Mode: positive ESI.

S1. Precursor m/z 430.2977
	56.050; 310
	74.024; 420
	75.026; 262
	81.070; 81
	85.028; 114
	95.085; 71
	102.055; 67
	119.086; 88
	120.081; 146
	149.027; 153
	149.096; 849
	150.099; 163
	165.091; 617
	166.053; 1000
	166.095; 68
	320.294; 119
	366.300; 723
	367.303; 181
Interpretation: Likely formula C23H43NO4S ([M+H]+, ion C23H44NO4S+). Class: Carboxylic acids and derivatives. Confidence 0.78. Observed at 328 s.
Assigned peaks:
- 56.050 C3H6N+
- 74.024 C2H4NO2+
- 75.026 C3H7S+
- 81.070 C6H9+
- 85.028 C4H5O2+
- 95.085 C7H11+
- 102.055 C4H8NO2+
- 119.086 C9H11+
- 120.081 C8H10N+
- 149.027 C5H9O3S+
- 149.096 C10H13O+
- 165.091 C10H13O2+
- 166.053 C5H12NO3S+
- 320.294 C21H38NO+
- 366.300 C22H40NO3+

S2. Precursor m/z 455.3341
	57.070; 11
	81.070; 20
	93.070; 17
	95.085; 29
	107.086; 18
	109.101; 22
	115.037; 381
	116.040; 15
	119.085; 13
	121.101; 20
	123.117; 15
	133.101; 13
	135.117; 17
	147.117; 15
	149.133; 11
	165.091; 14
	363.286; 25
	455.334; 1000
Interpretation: Likely formula C24H48O6 ([M+Na]+, ion C24H48NaO6+). Confidence 0.91. Observed at 330 s.
Assigned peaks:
- 81.070 C6H9+
- 93.070 C7H9+
- 95.085 C7H11+
- 107.086 C8H11+
- 109.101 C8H13+
- 115.037 C3H8NaO3+
- 121.101 C9H13+
- 123.117 C9H15+
- 135.117 C10H15+
- 363.286 C21H40NaO3+
- 455.334 C24H48NaO6+ (precursor)

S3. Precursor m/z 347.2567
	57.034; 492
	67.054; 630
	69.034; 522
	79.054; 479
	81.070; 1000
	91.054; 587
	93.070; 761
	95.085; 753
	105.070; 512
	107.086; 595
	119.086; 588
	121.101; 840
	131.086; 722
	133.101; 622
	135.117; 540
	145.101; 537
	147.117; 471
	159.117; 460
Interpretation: Ion formula C22H35O3+; adduct and structure open. Confidence 1.00. Observed at 330 s.
Assigned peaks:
- 57.034 C3H5O+
- 67.054 C5H7+
- 69.034 C4H5O+
- 79.054 C6H7+
- 81.070 C6H9+
- 91.054 C7H7+
- 93.070 C7H9+
- 95.085 C7H11+
- 105.070 C8H9+
- 107.086 C8H11+
- 119.086 C9H11+
- 121.101 C9H13+
- 131.086 C10H11+
- 133.101 C10H13+
- 135.117 C10H15+
- 145.101 C11H13+
- 147.117 C11H15+
- 159.117 C12H15+

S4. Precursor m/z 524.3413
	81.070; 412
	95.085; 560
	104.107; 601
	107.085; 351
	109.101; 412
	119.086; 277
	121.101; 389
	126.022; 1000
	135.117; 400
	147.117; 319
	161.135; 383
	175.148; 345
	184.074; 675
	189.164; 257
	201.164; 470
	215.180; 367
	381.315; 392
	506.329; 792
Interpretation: Level 3: related to the [M+H-H2O]+ ion of Taurodeoxycholic acid, CC(CCC(=O)NCCS(=O)(=O)O)C1CCC2C3CCC4CC(O)CCC4(C)C3CC(O)C12C, with +C3H6 (+42.0470 Da). (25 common, 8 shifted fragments) Ion formula C29H50NO5S+. The link is tentative. Observed at 292 s.
Assigned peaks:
- 81.070 C6H9+
- 95.085 C7H11+
- 107.085 C8H11+
- 109.101 C8H13+
- 119.086 C9H11+
- 121.101 C9H13+
- 126.022 C2H8NO3S+
- 135.117 C10H15+
- 147.117 C11H15+
- 175.148 C13H19+
- 189.164 C14H21+
- 201.164 C15H21+
- 215.180 C16H23+
- 381.315 C27H41O+

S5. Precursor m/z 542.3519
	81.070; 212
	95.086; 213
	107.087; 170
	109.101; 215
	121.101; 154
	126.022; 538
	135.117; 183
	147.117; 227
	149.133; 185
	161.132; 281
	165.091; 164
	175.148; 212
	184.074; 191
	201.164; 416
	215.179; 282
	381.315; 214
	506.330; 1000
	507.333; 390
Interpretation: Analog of Tauro-Obeticholic acid (CCC1C(O)C2C3CCC(C(C)CCC(=O)NCCS(=O)(=O)O)C3(C)CCC2C2(C)CCC(O)CC12); mass difference +14.0157, +CH2. (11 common, 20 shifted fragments) Formula C29H51NO6S, [M+H]+. The scaffold is a hypothesis. Observed at 285 s.
Assigned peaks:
- 81.070 C6H9+
- 95.086 C7H11+
- 109.101 C8H13+
- 121.101 C9H13+
- 126.022 C2H8NO3S+
- 135.117 C10H15+
- 147.117 C11H15+
- 149.133 C11H17+
- 161.132 C12H17+
- 175.148 C13H19+
- 201.164 C15H21+
- 215.179 C16H23+
- 381.315 C27H41O+
- 506.330 C29H48NO4S+

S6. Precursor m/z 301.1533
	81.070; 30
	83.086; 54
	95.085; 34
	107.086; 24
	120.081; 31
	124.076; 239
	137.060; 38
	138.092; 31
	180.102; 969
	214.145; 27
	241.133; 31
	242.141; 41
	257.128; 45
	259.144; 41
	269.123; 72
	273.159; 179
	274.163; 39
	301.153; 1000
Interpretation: Ion formula C17H21N2O3+; adduct and structure open. Possibly formed in the source. Confidence 0.98. Observed at 218 s.
Assigned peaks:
- 83.086 C6H11+
- 124.076 C7H10NO+
- 180.102 C10H14NO2+
- 257.128 C15H17N2O2+
- 259.144 C15H19N2O2+
- 273.159 C16H21N2O2+
- 301.153 C17H21N2O3+ (precursor)

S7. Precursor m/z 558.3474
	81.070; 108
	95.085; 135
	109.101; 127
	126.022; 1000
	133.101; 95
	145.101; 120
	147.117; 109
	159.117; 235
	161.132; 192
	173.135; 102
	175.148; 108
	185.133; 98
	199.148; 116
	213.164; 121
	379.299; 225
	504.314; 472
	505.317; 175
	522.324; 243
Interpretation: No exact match. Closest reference: (((3a,7a,22S)-3,7,22-trihydroxy-24-oxocholan-24-yl)amino)ethanesulfonic acid, CC(CC(O)C(=O)NCCS(=O)(=O)O)C1CCC2C3C(O)CC4CC(O)CCC4(C)C3CCC12C ([M+H]+ 516.2990), shifted by +42.0470 (+C3H6). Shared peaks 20, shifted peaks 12. Formula C29H51NO7S, [M+H]+. The formula is firmer than the structure. Observed at 235 s.
Assigned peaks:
- 81.070 C6H9+
- 95.085 C7H11+
- 109.101 C8H13+
- 126.022 C2H8NO3S+
- 133.101 C10H13+
- 145.101 C11H13+
- 147.117 C11H15+
- 159.117 C12H15+
- 161.132 C12H17+
- 173.135 C10H21S+
- 175.148 C13H19+
- 185.133 C14H17+
- 199.148 C15H19+
- 213.164 C16H21+
- 379.299 C27H39O+

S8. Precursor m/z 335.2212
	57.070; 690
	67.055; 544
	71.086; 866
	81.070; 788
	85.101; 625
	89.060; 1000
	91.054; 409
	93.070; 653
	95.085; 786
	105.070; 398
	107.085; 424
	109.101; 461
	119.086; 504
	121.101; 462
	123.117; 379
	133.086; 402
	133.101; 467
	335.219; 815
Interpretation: No confident match or formula. Observed at 310 s.

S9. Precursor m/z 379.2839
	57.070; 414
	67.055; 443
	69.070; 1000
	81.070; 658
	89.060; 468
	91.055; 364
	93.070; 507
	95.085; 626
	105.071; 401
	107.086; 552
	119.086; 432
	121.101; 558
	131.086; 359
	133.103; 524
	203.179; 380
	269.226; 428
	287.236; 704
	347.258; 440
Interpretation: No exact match. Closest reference: MG 18:3 ([M+H]+ 353.2686), shifted by +26.0157 (+C2H2). (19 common, 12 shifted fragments) Likely C23H38O4, observed as [M+H]+. The formula is firmer than the structure. Observed at 336 s.
Assigned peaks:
- 57.070 C4H9+
- 67.055 C5H7+
- 69.070 C5H9+
- 81.070 C6H9+
- 91.055 C7H7+
- 93.070 C7H9+
- 95.085 C7H11+
- 107.086 C8H11+
- 119.086 C9H11+
- 121.101 C9H13+
- 131.086 C10H11+
- 203.179 C15H23+
- 269.226 C20H29+
- 287.236 C20H31O+

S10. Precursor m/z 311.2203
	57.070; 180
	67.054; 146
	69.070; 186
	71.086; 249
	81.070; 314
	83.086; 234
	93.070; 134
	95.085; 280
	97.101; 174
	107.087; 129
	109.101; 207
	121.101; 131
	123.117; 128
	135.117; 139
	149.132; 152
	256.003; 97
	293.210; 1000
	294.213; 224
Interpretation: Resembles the [M+H-H2O]+ spectrum of 8-hydroxy-8-(3-octyloxiran-2-yl)octanoic acid (CCCCCCCCC1OC1C(O)CCCCCCC(=O)O, m/z 297.2424); the precursor differs by +O -H2. (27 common, 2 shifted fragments) Ion formula C18H31O4+. The formula is firmer than the structure. Observed at 311 s.
Assigned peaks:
- 57.070 C4H9+
- 67.054 C5H7+
- 69.070 C5H9+
- 71.086 C5H11+
- 81.070 C6H9+
- 83.086 C6H11+
- 93.070 C7H9+
- 95.085 C7H11+
- 97.101 C7H13+
- 109.101 C8H13+
- 121.101 C9H13+
- 123.117 C9H15+
- 135.117 C10H15+
- 149.132 C11H17+
- 293.210 C18H29O3+

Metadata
Sample origin: Mus musculus
Mass spectrometer: Q-Exactive
Study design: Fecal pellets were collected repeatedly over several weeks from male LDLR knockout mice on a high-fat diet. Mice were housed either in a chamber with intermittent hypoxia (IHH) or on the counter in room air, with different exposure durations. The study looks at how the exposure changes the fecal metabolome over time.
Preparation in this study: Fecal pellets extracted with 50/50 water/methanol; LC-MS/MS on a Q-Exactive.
Sample: material: feces; treatment: intermittent hypoxia (IHH); extract: 50/50 water/methanol; time: collection 8; setting: In chamber; medium: high-fat diet; dose: 4 weeks; cage: 9; latitude and longitude as deposited: 32.84 N, 117.26 W; genotype: LDLR knockout
Dataset: Mouse Fecal Metabolites
